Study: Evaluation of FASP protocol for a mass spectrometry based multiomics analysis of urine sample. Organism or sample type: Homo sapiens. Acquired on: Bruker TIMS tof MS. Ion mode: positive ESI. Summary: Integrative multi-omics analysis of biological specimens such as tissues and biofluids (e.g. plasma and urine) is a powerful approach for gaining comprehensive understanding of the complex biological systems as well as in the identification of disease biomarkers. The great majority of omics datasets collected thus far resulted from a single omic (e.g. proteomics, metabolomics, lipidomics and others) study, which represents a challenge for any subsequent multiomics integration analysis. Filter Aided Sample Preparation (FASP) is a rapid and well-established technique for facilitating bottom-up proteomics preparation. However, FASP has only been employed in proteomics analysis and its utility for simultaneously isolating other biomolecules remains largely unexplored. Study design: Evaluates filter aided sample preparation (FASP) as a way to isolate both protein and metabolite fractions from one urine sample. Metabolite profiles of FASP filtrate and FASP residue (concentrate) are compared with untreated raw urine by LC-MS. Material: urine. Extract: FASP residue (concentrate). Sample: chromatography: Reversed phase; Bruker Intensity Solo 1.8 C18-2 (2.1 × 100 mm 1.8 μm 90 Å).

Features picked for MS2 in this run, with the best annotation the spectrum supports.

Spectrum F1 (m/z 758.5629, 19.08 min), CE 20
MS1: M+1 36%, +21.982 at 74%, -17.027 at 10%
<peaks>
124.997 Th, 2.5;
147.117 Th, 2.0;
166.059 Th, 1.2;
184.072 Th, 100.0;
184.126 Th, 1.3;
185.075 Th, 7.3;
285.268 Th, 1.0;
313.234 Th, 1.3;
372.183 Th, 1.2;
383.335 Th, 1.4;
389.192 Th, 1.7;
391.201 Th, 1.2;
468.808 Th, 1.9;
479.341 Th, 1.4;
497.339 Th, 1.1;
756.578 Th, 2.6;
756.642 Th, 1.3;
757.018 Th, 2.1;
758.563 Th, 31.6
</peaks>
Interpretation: Level 3: PC 34:2 | C42H80NO8P | [M+H]+.
Peak assignments: 184.072: C5H15NO4P+; 758.563: C42H81NO8P+ (precursor)

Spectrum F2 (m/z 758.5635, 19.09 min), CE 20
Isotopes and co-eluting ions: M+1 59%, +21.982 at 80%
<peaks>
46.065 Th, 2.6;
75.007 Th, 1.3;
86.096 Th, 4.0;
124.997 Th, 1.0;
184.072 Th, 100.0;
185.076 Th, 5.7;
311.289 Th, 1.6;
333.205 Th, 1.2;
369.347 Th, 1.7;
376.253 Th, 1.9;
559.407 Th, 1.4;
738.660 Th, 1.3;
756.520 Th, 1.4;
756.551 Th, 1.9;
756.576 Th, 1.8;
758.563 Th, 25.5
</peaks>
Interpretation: PC 34:2, C42H80NO8P, [M+H]+; phosphatidylcholine by its class-specific fragments.
Peak assignments: 86.096: C5H12N+; 184.072: C5H15NO4P+; 758.563: C42H81NO8P+ (precursor)

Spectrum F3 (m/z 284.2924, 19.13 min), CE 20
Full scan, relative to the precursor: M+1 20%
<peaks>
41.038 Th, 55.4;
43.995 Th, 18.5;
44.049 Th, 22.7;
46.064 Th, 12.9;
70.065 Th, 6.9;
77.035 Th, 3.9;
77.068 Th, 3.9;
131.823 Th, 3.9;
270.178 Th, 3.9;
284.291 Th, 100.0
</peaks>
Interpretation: Composition C18H38NO+; not identified further.
Peak assignments: 41.038: C3H5+; 44.049: C2H6N+; 46.064: C2H8N+; 70.065: C4H8N+; 284.291: C18H38NO+ (precursor)

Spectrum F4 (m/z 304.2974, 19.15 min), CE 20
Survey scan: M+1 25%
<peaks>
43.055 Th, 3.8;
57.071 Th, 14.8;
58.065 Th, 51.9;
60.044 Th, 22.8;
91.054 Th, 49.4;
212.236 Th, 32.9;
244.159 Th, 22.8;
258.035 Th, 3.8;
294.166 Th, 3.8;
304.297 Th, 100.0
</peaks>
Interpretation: [M]+ of C21H38N: Benzododecinium, CCCCCCCCCCCC[N+](C)(C)Cc1ccccc1, or an isomer much like it. Class: Benzene and substituted derivatives.
Peak assignments: 43.055: C3H7+; 58.065: C3H8N+; 91.054: C7H7+; 212.236: C14H30N+ loss of C7H8; 304.297: C21H38N+ (precursor)
Candidates for C21H38N [M]+, with the chance of each: Benzododecinium, CCCCCCCCCCCC[N+](C)(C)Cc1ccccc1 (92%); not listed (8%)

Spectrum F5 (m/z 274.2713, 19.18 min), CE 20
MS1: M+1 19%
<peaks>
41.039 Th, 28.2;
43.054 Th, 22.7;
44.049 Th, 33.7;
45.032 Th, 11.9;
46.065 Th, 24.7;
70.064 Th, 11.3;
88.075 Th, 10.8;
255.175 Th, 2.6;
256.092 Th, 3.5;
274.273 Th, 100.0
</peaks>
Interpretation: Composition C16H36NO2+; not identified further.
Peak assignments: 41.039: C3H5+; 43.054: C3H7+; 44.049: C2H6N+; 45.032: C2H5O+; 46.065: C2H8N+; 70.064: C4H8N+; 88.075: C4H10NO+; 274.273: C16H36NO2+ (precursor)
Candidates, with the chance of each: Lauryldiethanolamine, CCCCCCCCCCCCN(CCO)CCO as [M+H]+ (25%); bis(2-hydroxyethyl)-methyl-undecylazanium, CCCCCCCCCCC[N+](C)(CCO)CCO as [M]+ (9%); Palmitic acid, CCCCCCCCCCCCCCCC(=O)O as [M+NH4]+ (5%); dihexyl-bis(2-hydroxyethyl)azanium, CCCCCC[N+](CCO)(CCO)CCCCCC as [M]+ (4%); CCCCCCCCCCCC[N+](C)(CO)CCO as [M]+ (in silico) (3%); not listed (54%)

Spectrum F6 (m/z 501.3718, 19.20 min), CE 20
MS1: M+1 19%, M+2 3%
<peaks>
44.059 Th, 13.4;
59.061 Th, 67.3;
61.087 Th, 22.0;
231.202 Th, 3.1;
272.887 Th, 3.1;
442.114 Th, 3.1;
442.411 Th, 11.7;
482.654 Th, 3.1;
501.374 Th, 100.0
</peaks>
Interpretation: Unassigned.

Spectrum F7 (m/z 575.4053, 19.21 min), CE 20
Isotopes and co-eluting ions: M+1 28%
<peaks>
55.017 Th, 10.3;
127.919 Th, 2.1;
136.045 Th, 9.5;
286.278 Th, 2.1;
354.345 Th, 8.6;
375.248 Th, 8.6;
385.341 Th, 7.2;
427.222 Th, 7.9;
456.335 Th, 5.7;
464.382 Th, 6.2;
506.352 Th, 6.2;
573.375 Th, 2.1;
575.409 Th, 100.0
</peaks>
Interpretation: Unknown.

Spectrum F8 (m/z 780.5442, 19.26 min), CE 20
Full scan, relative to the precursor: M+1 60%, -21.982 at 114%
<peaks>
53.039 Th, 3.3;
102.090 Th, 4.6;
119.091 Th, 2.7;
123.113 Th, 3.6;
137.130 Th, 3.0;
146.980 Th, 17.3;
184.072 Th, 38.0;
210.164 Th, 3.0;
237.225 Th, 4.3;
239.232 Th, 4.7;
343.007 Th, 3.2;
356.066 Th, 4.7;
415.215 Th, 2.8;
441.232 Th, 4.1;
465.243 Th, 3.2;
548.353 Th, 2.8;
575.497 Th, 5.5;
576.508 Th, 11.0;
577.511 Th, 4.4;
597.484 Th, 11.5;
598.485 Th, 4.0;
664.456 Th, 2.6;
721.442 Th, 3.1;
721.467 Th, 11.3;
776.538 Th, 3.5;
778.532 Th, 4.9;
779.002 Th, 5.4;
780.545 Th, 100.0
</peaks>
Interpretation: Composition C42H80NNaO8P+; not identified further. Class: Glycerophospholipids. This ion alone may not settle the call.
Peak assignments: 102.090: C5H12NO+; 146.980: C2H5NaO4P+; 575.497: C35H68NaO4+; 597.484: C39H65O4+; 780.545: C42H80NNaO8P+ (precursor)

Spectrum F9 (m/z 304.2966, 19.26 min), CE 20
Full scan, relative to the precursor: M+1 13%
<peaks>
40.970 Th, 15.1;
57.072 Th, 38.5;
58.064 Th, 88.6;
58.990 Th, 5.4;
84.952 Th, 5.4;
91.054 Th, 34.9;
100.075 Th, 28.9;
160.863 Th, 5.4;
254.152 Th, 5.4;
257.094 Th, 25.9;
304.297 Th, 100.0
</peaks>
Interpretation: Composition C21H38N+; not identified further.
Peak assignments: 58.064: C3H8N+; 91.054: C7H7+; 304.297: C21H38N+ (precursor)

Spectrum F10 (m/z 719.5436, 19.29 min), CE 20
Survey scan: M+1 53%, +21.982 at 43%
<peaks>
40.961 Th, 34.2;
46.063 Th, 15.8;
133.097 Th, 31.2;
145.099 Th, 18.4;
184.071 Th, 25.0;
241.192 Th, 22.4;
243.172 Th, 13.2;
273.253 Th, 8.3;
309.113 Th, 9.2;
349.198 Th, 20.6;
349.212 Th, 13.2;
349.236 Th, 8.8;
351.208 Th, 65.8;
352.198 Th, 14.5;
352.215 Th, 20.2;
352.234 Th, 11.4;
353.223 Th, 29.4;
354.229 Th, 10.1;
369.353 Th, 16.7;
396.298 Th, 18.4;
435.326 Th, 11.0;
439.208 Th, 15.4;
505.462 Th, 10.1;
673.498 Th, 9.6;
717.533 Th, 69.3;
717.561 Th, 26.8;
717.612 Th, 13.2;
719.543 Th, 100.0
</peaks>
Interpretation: No annotation.

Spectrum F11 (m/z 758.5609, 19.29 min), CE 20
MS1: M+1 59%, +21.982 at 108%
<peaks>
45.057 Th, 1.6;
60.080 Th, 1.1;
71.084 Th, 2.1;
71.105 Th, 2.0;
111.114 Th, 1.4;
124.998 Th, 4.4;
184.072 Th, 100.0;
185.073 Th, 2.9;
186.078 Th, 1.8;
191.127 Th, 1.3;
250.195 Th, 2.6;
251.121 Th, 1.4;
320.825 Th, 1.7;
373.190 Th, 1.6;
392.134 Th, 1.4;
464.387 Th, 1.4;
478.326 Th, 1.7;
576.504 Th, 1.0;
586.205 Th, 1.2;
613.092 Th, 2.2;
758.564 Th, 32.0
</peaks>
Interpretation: PC 34:2, C42H80NO8P, [M+H]+; phosphatidylcholine by its class-specific fragments.
Peak assignments: 184.072: C5H15NO4P+; 758.564: C42H81NO8P+ (precursor)

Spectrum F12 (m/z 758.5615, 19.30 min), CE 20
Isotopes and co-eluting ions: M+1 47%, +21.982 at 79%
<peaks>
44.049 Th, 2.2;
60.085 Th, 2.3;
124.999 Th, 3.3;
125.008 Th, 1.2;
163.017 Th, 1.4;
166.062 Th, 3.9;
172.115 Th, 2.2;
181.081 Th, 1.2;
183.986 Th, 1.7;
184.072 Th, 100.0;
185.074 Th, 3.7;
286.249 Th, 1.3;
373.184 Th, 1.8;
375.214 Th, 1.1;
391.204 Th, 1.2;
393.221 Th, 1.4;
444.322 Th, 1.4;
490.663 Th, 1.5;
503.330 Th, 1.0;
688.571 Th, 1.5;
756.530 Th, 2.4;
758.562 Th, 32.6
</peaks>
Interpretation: Lipid: PC 34:2 (C42H80NO8P, [M+H]+). Sum composition; the individual chains are not resolved.
Peak assignments: 184.072: C5H15NO4P+; 758.562: C42H81NO8P+ (precursor)
